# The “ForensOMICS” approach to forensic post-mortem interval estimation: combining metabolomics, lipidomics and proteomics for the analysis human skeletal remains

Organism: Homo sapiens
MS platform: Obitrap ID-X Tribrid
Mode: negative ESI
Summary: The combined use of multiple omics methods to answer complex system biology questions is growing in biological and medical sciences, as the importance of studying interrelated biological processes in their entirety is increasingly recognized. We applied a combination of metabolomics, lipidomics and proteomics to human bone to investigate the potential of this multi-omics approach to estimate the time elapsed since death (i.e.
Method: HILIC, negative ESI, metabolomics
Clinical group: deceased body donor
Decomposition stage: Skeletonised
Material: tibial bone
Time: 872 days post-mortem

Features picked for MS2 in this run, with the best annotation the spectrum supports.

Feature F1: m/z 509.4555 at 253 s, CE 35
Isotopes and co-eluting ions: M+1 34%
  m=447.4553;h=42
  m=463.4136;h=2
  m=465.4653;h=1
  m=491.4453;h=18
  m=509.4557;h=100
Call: Main product ions: 491.4453 C32H59O3-, 463.4136 C30H55O3-, 447.4553 C31H59O-. Likely formula C32H62O4 ([M-H]-, ion C32H61O4-). Class: Fatty Acyls. (p = 0.98).
Ranked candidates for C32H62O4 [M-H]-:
  dotriacontanedioic acid, O=C(O)CCCCCCCCCCCCCCCCCCCCCCCCCCCCCCC(=O)O: 0.30
  15,16-dimethyltriacontanedioic acid, CC(CCCCCCCCCCCCCC(=O)O)C(C)CCCCCCCCCCCCCC(=O)O: 0.04
  not listed: 0.66

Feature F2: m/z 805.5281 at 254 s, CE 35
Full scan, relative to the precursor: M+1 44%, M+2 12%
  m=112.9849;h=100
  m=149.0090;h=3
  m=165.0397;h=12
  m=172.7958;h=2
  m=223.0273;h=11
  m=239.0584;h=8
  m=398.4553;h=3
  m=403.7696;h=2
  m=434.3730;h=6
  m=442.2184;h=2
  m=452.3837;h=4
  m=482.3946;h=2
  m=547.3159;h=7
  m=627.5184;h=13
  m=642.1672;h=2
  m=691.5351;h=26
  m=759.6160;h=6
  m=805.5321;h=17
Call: Composition C41H74N4NaO10-; not identified further. Another ion of the same compound would help confirm this. (p = 0.93)

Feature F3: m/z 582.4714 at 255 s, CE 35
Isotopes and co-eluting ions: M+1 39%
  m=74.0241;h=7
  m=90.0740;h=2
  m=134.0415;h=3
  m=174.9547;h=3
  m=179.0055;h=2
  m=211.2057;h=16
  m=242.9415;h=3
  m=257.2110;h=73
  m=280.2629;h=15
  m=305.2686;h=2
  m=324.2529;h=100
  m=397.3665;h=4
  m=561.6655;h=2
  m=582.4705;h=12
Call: Assigned ions: 324.2529 C19H34NO3-, 257.2110 C15H29O3-, 211.2057 C14H27O-. Composition C34H64NO6-; not identified further. (p = 0.98)

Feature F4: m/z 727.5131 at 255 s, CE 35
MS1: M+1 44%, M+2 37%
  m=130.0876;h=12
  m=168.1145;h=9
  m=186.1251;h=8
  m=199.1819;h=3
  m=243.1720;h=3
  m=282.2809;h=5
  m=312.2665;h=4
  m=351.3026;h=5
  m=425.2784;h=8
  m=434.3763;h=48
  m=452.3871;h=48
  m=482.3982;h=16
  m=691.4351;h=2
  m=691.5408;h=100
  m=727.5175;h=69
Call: No confident match or formula.

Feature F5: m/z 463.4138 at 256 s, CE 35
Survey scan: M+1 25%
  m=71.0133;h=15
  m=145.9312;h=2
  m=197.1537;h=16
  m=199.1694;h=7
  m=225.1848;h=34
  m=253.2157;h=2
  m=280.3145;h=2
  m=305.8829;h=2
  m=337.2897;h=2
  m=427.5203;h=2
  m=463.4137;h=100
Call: Fragments: 225.1848 C14H25O2-, 197.1537 C12H21O2-, 71.0133 C3H3O2-. Best ion formula, uncertain: C30H55O3-. (p = 0.52)

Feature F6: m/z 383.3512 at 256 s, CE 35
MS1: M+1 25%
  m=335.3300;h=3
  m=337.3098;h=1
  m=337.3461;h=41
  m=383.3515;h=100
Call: Assigned ions: 337.3461 C23H45O-, 335.3300 C23H43O-. Composition C24H47O3-; not identified further. (p = 1.00)

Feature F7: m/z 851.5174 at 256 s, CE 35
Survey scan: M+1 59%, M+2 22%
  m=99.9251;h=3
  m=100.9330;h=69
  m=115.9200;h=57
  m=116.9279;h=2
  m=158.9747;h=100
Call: No confident match or formula.

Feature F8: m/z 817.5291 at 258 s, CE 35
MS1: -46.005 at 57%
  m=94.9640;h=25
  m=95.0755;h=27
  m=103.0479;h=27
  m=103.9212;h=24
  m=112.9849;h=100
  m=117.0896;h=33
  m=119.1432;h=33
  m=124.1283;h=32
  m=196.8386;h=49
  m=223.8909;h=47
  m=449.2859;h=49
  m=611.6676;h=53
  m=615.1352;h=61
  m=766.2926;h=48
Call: No confident match or formula.
